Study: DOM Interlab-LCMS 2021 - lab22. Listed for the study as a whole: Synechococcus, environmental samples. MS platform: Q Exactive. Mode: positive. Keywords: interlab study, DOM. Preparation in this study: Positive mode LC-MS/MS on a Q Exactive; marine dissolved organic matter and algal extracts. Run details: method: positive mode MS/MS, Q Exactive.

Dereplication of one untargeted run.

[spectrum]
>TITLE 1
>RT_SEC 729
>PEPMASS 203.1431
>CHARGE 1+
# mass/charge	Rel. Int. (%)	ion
203.143	100	precursor
188.120	1
185.133	6	C14H17+ loss of H2O
185.096	1
175.148	1	C13H19+ loss of CO
175.112	5	C12H15O+ loss of C2H4
174.104	2
170.109	5	C13H14+•
161.132	2	C12H17+ loss of C2H2O
161.096	19	C11H13O+ loss of C3H6
161.060	1
159.117	3	C12H15+ loss of C2H4O
157.101	4	C12H13+ loss of C2H6O
147.117	4	C11H15+ loss of C3H4O
147.081	10	C10H11O+ loss of C4H8
145.101	4	C11H13+ loss of C3H6O
143.086	2	C11H11+ loss of C3H8O
142.078	1
135.081	4	C9H11O+ loss of C5H8
133.101	4	C10H13+ loss of C4H6O
125.096	2	C8H13O+ loss of C6H6
121.101	9	C9H13+ loss of C5H6O
121.065	1
119.085	4	C9H11+ loss of C5H8O
107.086	1
105.070	2	C8H9+ loss of C6H10O
97.101	1	C7H13+
95.086	1	C7H11+
93.070	1
83.085	1
83.049	18	C5H7O+
81.070	26	C6H9+
79.054	5	C6H7+
69.070	1
57.070	1
55.055	1	C4H7+
-> The ion is C14H19O+.

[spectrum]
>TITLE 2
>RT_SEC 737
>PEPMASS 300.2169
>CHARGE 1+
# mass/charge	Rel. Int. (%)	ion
283.191	100	C16H27O4+ loss of NH3
223.232	8
205.159	9	C14H21O+ loss of C2H9NO3
165.164	13	C12H21+
163.148	9	C12H19+
151.148	9	C11H19+
133.970	6
127.112	16	C8H15O+
123.117	10	C9H15+
121.101	11	C9H13+
109.101	14	C8H13+
104.071	8
97.101	8	C7H13+
71.086	9	C5H11+
69.070	6	C5H9+
58.065	9
57.070	7	C4H9+
-> The ion is C16H30NO4+.

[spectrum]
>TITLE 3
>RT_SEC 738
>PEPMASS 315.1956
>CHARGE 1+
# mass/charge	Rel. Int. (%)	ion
315.196	92	precursor
283.134	6
269.190	12	C19H25O+ loss of CH2O2
269.175	76
255.175	6	C18H23O+ loss of C2H4O2
255.139	13
254.212	5
251.163	21	C15H23O3+ loss of C5H4
241.196	5	C18H25+ loss of C2H2O3
233.154	6	C15H21O2+ loss of C5H6O
227.144	6	C16H19O+ loss of C4H8O2
223.170	12	C14H23O2+ loss of C6H4O
213.128	6	C15H17O+
209.133	5	C16H17+
199.112	7	C14H15O+
197.133	5	C15H17+
187.148	5	C14H19+
187.112	100	C13H15O+
181.159	51	C12H21O+
173.096	6	C12H13O+
171.117	4	C13H15+
163.149	6	C12H19+
145.101	5	C11H13+
137.096	4	C9H13O+
127.076	4	C7H11O2+
125.060	4	C7H9O2+
123.081	6	C8H11O+
121.101	18	C9H13+
119.086	10	C9H11+
113.060	4	C6H9O2+
109.101	13	C8H13+
107.086	6	C8H11+
95.086	12	C7H11+
83.086	5	C6H11+
81.070	12	C6H9+
79.054	6	C6H7+
-> The ion is C20H27O3+.

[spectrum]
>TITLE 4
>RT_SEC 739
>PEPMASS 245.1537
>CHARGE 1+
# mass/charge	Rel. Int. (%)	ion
245.154	100	precursor
227.143	8	C16H19O+ loss of H2O
203.143	8	C14H19O+ loss of C2H2O
203.107	10	C13H15O2+ loss of C3H6
199.148	13	C15H19+ loss of CH2O2
189.091	10	C12H13O2+ loss of C4H8
185.133	44	C14H17+ loss of C2H4O2
185.096	12	C13H13O+ loss of C3H8O
175.076	7	C11H11O2+ loss of C5H10
171.117	13	C13H15+ loss of C3H6O2
161.096	11	C11H13O+ loss of C5H8O
159.117	10	C12H15+ loss of C4H6O2
157.101	32	C12H13+ loss of C4H8O2
153.128	10	C10H17O+ loss of C6H4O
145.102	13	C11H13+
143.086	11	C11H11+
135.117	6	C10H15+
133.101	6	C10H13+
131.085	7	C10H11+
121.065	7	C8H9O+
107.085	5	C8H11+
107.061	5
101.940	6
97.101	8	C7H13+
95.086	10	C7H11+
93.070	8	C7H9+
81.070	10	C6H9+
71.064	4
69.070	9	C5H9+
-> The ion is C16H21O2+.

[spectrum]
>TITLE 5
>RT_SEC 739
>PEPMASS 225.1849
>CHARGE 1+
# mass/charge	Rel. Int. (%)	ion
225.185	3	precursor
207.138	3
197.190	47	C13H25O+ loss of CO
197.132	5
193.123	3
175.112	3
169.102	2
165.128	6	C11H17O+ loss of C3H8O
165.091	3
151.112	3
147.117	11	C11H15+ loss of C3H10O2
137.133	2
133.101	3
127.112	42	C8H15O+ loss of C6H10O
124.087	3
121.101	3
119.086	3
109.101	12	C8H13+
109.065	2
97.101	2
95.086	3
83.086	6	C6H11+
83.049	100	C5H7O+
81.070	7	C6H9+
69.070	2
67.054	5	C5H7+
57.070	46	C4H9+
55.055	9	C4H7+
-> The ion is C14H25O2+.

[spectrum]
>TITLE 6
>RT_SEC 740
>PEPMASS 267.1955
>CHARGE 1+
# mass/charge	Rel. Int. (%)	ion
267.196	100	precursor
249.185	83	C16H25O2+ loss of H2O
239.200	17	C15H27O2+ loss of CO
235.169	72	C15H23O2+ loss of CH4O
217.159	14	C15H21O+ loss of CH6O2
207.175	20	C14H23O+ loss of C2H4O2
193.159	11	C13H21O+ loss of C3H6O2
193.122	47	C12H17O2+ loss of C4H10O
189.164	14	C14H21+ loss of C2H6O3
175.148	9	C13H19+ loss of C3H8O3
151.075	9	C9H11O2+
147.117	12	C11H15+
137.096	17	C9H13O+
135.117	10	C10H15+
133.101	21	C10H13+
123.080	21	C8H11O+
121.101	19	C9H13+
119.086	19	C9H11+
109.101	19	C8H13+
109.065	17	C7H9O+
107.086	21	C8H11+
105.070	10	C8H9+
98.984	55
97.065	13	C6H9O+
95.086	33	C7H11+
95.049	21	C6H7O+
93.070	21	C7H9+
85.065	15	C5H9O+
83.086	11	C6H11+
81.070	26	C6H9+
79.054	11	C6H7+
71.049	10	C4H7O+
69.070	13	C5H9+
67.054	9	C5H7+
57.070	11	C4H9+
57.034	14	C3H5O+
-> The ion is C16H27O3+.

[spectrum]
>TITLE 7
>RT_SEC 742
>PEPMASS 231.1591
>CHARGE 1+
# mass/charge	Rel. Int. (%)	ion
231.159	35	precursor
217.143	5	C11H21O4+ loss of CH2
199.133	3
185.154	6	C11H21O2+ loss of CH2O2
181.122	7	C11H17O2+ loss of CH6O2
171.117	3
163.112	17	C11H15O+ loss of CH8O3
153.127	72	C10H17O+ loss of C2H6O3
145.101	10	C11H13+ loss of CH10O4
135.117	100	C10H15+ loss of C2H8O4
133.101	2
125.133	3
121.101	9	C9H13+
119.085	3
115.075	2
111.117	9	C8H15+
111.081	7	C7H11O+
109.101	8	C8H13+
107.086	20	C8H11+
97.065	26	C6H9O+
95.086	14	C7H11+
93.070	18	C7H9+
85.065	4
83.086	11	C6H11+
83.049	4	C5H7O+
81.070	14	C6H9+
79.054	10	C6H7+
71.049	4	C4H7O+
69.070	36	C5H9+
67.054	9	C5H7+
57.070	3
57.034	3
55.055	2
-> The ion is C12H23O4+.

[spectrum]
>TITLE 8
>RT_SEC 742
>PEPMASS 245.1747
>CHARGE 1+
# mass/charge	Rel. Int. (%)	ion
231.159	81	C12H23O4+ loss of CH2
227.143	2
199.133	3
185.154	10	C11H21O2+ loss of C2H4O2
185.133	6
185.096	2
181.123	8	C11H17O2+ loss of C2H8O2
177.164	5
163.112	26	C11H15O+ loss of C2H10O3
153.127	89	C10H17O+ loss of C3H8O3
145.101	14	C11H13+
139.112	2
135.117	100	C10H15+
133.101	2
121.101	15	C9H13+
119.086	2
111.117	11	C8H15+
111.080	9	C7H11O+
109.101	7	C8H13+
107.086	21	C8H11+
97.065	23	C6H9O+
95.086	22	C7H11+
93.070	18	C7H9+
85.065	2
83.086	12	C6H11+
83.049	2
81.070	14	C6H9+
79.054	9	C6H7+
69.070	32	C5H9+
67.054	7	C5H7+
57.070	3
57.034	5	C3H5O+
55.055	3
-> C13H25O4+; most likely C13H24O4 as [M+H]+. No structure assigned.
Candidates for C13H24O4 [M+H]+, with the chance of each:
Dimethyl undecanedioate, COC(=O)CCCCCCCCCC(=O)OC 0.14
12-methoxy-12-oxododecanoic acid, COC(=O)CCCCCCCCCCC(=O)O 0.04
not listed 0.82

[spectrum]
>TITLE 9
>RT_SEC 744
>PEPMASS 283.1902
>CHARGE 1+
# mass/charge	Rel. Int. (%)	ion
283.190	71	precursor
251.164	24	C15H23O3+ loss of CH4O
233.154	35	C15H21O2+ loss of CH6O2
223.170	12	C14H23O2+ loss of C2H4O2
209.154	100	C13H21O2+ loss of C3H6O2
205.159	38	C14H21O+ loss of C2H6O3
191.143	31	C13H19O+ loss of C3H8O3
187.148	14	C14H19+ loss of C2H8O4
181.159	26	C12H21O+
181.086	18	C10H13O3+
173.133	14	C13H17+
165.164	60	C12H21+
163.148	59	C12H19+
157.050	24	C7H9O4+
153.091	25	C9H13O2+
151.148	23	C11H19+
149.097	13	C10H13O+
139.075	16	C8H11O2+
135.117	22	C10H15+
135.080	19	C9H11O+
125.060	14	C7H9O2+
123.117	52	C9H15+
121.101	32	C9H13+
121.065	13	C8H9O+
109.101	91	C8H13+
107.086	43	C8H11+
97.101	13	C7H13+
95.086	58	C7H11+
93.070	13	C7H9+
85.101	37	C6H13+
83.086	35	C6H11+
81.070	28	C6H9+
71.086	45	C5H11+
69.070	16	C5H9+
67.054	15	C5H7+
57.070	21	C4H9+
-> C16H27O4+; most likely C16H26O4 as [M+H]+. No structure assigned.

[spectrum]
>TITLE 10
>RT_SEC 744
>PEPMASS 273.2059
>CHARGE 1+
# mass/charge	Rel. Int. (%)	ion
273.206	77	precursor
259.190	10	C14H27O4+ loss of CH2
241.180	7	C14H25O3+ loss of CH4O
227.201	10	C14H27O2+ loss of CH2O2
223.169	13	C14H23O2+ loss of CH6O2
205.159	9	C14H21O+ loss of CH8O3
195.174	65	C13H23O+ loss of C2H6O3
187.148	34	C14H19+ loss of CH10O4
177.164	100	C13H21+ loss of C2H8O4
163.148	8	C12H19+
145.101	8
139.112	13	C9H15O+
135.117	34	C10H15+
131.086	9	C10H11+
125.096	13	C8H13O+
123.117	9	C9H15+
123.080	7
121.101	65	C9H13+
119.086	6	C9H11+
111.117	19	C8H15+
111.081	16
109.101	28
107.086	31	C8H11+
105.070	6	C8H9+
97.101	40	C7H13+
97.065	24	C6H9O+
95.086	73	C7H11+
93.070	21	C7H9+
83.086	36	C6H11+
81.070	47	C6H9+
79.054	11	C6H7+
71.086	7
69.070	31	C5H9+
67.054	19	C5H7+
57.070	9	C4H9+
55.055	12	C4H7+
-> Level 3: related to the [M+H]+ ion of 10-Methoxy-10-oxodecanoic acid, COC(=O)CCCCCCCCC(=O)O, with +C4H8 (+56.0626 Da). Formula C15H28O4, [M+H]+. The formula is firmer than the structure.

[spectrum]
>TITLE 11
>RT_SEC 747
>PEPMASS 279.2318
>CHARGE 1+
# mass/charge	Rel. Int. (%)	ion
279.232	100	precursor
261.222	7	C18H29O+ loss of H2O
247.169	44
243.210	7	C18H27+ loss of 2 H2O
219.175	20	C15H23O+ loss of C3H8O
205.159	7	C14H21O+ loss of C4H10O
201.164	18	C15H21+ loss of C3H10O2
191.107	8
163.112	10	C11H15O+
151.112	14	C10H15O+
149.133	17	C11H17+
149.096	8	C10H13O+
149.023	6
145.101	6	C11H13+
139.112	6	C9H15O+
137.096	64	C9H13O+
135.117	24	C10H15+
133.101	8	C10H13+
131.086	7	C10H11+
123.117	20	C9H15+
121.101	29	C9H13+
119.086	7	C9H11+
111.081	9	C7H11O+
111.044	17	C6H7O2+
109.101	58	C8H13+
107.086	16	C8H11+
105.070	16	C8H9+
95.085	39	C7H11+
93.070	17	C7H9+
83.086	7	C6H11+
83.049	14	C5H7O+
81.070	29	C6H9+
79.054	6	C6H7+
69.070	23	C5H9+
67.054	10	C5H7+
57.070	7	C4H9+
-> The ion is C18H31O2+.

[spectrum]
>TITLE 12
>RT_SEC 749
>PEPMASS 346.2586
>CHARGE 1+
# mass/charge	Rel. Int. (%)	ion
297.206	16	C17H29O4+ loss of CH7NO
283.191	10	C16H27O4+ loss of C2H9NO
279.196	3
265.180	29	C16H25O3+ loss of C2H11NO2
253.216	11	C16H29O2+ loss of C2H7NO3
251.201	100	C16H27O2+ loss of C2H9NO3
247.169	21	C16H23O2+ loss of C2H13NO3
237.185	9	C15H25O2+
229.159	3
221.191	16	C15H25O+
219.174	66	C15H23O+
203.179	14	C15H23+
201.164	74	C15H21+
173.133	4
169.122	4	C10H17O2+
153.091	10	C9H13O2+
145.101	10	C11H13+
139.076	22	C8H11O2+
137.133	4
137.096	12	C9H13O+
135.117	26	C10H15+
133.101	11	C10H13+
131.086	4
125.096	3
123.117	13	C9H15+
123.080	4	C8H11O+
121.101	25	C9H13+
119.086	8	C9H11+
109.101	36	C8H13+
107.086	4
97.101	7	C7H13+
95.086	29	C7H11+
83.086	7	C6H11+
81.070	34	C6H9+
69.070	4
67.054	10	C5H7+
-> The ion is C18H36NO5+.

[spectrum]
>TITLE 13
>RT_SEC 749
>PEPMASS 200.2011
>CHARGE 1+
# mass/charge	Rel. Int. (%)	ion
200.201	100	precursor
116.143	7	C7H18N+ loss of C5H8O
116.107	2	C6H14NO+ loss of C6H12
102.091	8	C5H12NO+ loss of C7H14
88.076	12	C4H10NO+
83.085	1	C6H11+
74.060	3	C3H8NO+
71.086	2	C5H11+
57.070	5	C4H9+
-> C12H26NO+; most likely C12H25NO as [M+H]+. No structure assigned.
Candidates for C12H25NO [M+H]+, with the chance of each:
Dodecanamide, CCCCCCCCCCCC(N)=O 0.38
N,N-Dimethyldecanamide, CCCCCCCCCC(=O)N(C)C 0.06
not listed 0.56

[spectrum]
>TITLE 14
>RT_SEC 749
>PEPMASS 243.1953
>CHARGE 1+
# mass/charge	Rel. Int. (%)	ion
229.180	100	C13H25O3+ loss of CH2
215.143	3
211.169	2
202.208	72
201.205	27
197.134	2
193.159	2
183.174	11	C12H23O+ loss of C2H4O2
183.117	3
175.148	24	C13H19+ loss of CH8O3
165.164	32	C12H21+ loss of C2H6O3
147.117	4
135.117	19
133.102	9	C10H13+
123.117	14	C9H15+
119.086	8	C9H11+
111.081	8	C7H11O+
109.101	64	C8H13+
107.086	4
105.070	3
101.096	7	C6H13O+
99.081	4
97.101	11	C7H13+
97.065	4
95.086	74	C7H11+
93.070	4
88.076	2
87.081	3
85.065	3
83.086	53	C6H11+
81.070	35	C6H9+
71.049	11	C4H7O+
69.070	17	C5H9+
67.054	13	C5H7+
57.070	7	C4H9+
55.055	9	C4H7+
-> C14H27O3+; most likely C14H26O3 as [M+H]+. No structure assigned.
Candidates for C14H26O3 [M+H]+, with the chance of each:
methyl 11-oxotridecanoate, CCC(=O)CCCCCCCCCC(=O)OC 0.13
not listed 0.87

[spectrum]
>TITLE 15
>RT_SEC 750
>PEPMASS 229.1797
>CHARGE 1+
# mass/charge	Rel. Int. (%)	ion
229.180	66	precursor
211.170	3
193.159	3
183.174	8	C12H23O+ loss of CH2O2
175.148	23	C13H19+ loss of 3 H2O
165.164	31	C12H21+ loss of CH2O2 + H2O
147.117	6	C11H15+ loss of C2H10O3
135.117	17	C10H15+ loss of C3H10O3
133.101	6	C10H13+ loss of C3H12O3
123.117	17	C9H15+
119.086	9
113.096	3	C7H13O+
111.080	9	C7H11O+
109.101	74	C8H13+
107.085	7	C8H11+
105.070	5	C8H9+
101.096	7	C6H13O+
99.080	5	C6H11O+
97.101	17	C7H13+
97.065	4	C6H9O+
95.086	100	C7H11+
93.070	11	C7H9+
91.054	3	C7H7+
87.080	3	C5H11O+
85.065	7	C5H9O+
83.086	69	C6H11+
81.070	47	C6H9+
79.054	4	C6H7+
71.049	12	C4H7O+
69.070	20	C5H9+
67.054	12	C5H7+
57.070	4	C4H9+
55.055	8	C4H7+
-> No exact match. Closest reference: Dodecanedioic acid, O=C(O)CCCCCCCCCCC(=O)O ([M+H-H2O]+ 213.1485), shifted by +16.0313 (+CH4). Ion formula C13H25O3+. The scaffold is a hypothesis. Co-elutes with 14, which gives this ion as a fragment: possibly formed in the source.

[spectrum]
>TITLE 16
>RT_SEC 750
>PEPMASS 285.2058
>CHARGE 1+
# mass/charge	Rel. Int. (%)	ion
271.191	100	C15H27O4+ loss of CH2
249.185	8	C16H25O2+ loss of 2 H2O
240.232	6
235.169	48	C15H23O2+ loss of CH6O2
217.159	19	C15H21O+ loss of CH8O3
207.175	30	C14H23O+ loss of C2H6O3
199.148	17	C15H19+ loss of CH10O4
198.972	5
189.164	63	C14H21+ loss of C2H8O4
183.117	7	C14H15+
161.133	6
151.112	15	C10H15O+
149.133	7	C11H17+
147.117	8	C11H15+
137.096	18	C9H13O+
135.117	6	C10H15+
133.101	32	C10H13+
131.085	18	C10H11+
123.117	9	C9H15+
123.080	5	C8H11O+
121.101	20	C9H13+
119.086	17	C9H11+
111.117	7	C8H15+
111.081	6	C7H11O+
109.101	17	C8H13+
107.086	16	C8H11+
105.070	8	C8H9+
97.101	21	C7H13+
97.065	6	C6H9O+
95.086	27	C7H11+
93.070	19	C7H9+
91.054	6	C7H7+
83.086	20	C6H11+
81.070	27	C6H9+
69.070	10	C5H9+
67.054	8	C5H7+
-> C16H29O4+; most likely C16H28O4 as [M+H]+. No structure assigned.

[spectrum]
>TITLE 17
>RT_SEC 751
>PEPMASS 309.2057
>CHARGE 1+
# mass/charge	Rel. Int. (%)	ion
309.206	11	precursor
291.231	2
281.211	3
277.180	8	C17H25O3+ loss of CH4O
253.143	19	C14H21O4+ loss of C4H8
249.185	7	C16H25O2+ loss of C2H4O2
221.117	67	C13H17O3+ loss of C5H12O
203.107	8
193.123	18	C12H17O2+
179.107	4
175.112	23	C12H15O+
165.055	11	C9H9O3+
161.096	6	C11H13O+
147.117	6	C11H15+
137.060	9	C8H9O2+
133.101	10	C10H13+
121.101	4
119.085	4
115.039	100	C5H7O3+
109.101	4
107.086	3
95.086	6	C7H11+
93.070	2
87.044	13	C4H7O2+
85.028	78	C4H5O2+
83.086	11	C6H11+
81.070	3
57.070	12	C4H9+
57.034	2
55.018	3
-> C18H29O4+; most likely C18H28O4 as [M+H]+. No structure assigned.

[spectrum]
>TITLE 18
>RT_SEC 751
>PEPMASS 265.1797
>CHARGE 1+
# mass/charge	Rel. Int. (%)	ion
265.180	100	precursor
250.156	4	C15H22O3+•
247.169	2	C16H23O2+ loss of H2O
237.127	2
233.153	8	C15H21O2+ loss of CH4O
219.175	1	C15H23O+ loss of CH2O2
209.117	17	C12H17O3+ loss of C4H8
205.159	7	C14H21O+ loss of C2H4O2
205.123	1	C13H17O2+ loss of C3H8O
177.164	1	C13H21+ loss of C3H4O3
163.112	2	C11H15O+
153.091	1	C9H13O2+
153.055	5	C8H9O3+
152.866	1
149.133	2	C11H17+
149.096	6	C10H13O+
145.101	2	C11H13+
141.055	1	C7H9O3+
139.075	2	C8H11O2+
137.096	1	C9H13O+
131.086	2	C10H11+
125.060	2	C7H9O2+
121.101	5	C9H13+
119.085	2	C9H11+
117.070	1	C9H9+
109.101	6	C8H13+
107.085	2	C8H11+
97.101	1	C7H13+
95.086	6	C7H11+
95.049	1	C6H7O+
83.086	2	C6H11+
81.070	6	C6H9+
79.106	1
69.070	7	C5H9+
67.054	2	C5H7+
57.070	21	C4H9+
-> The ion is C16H25O3+.
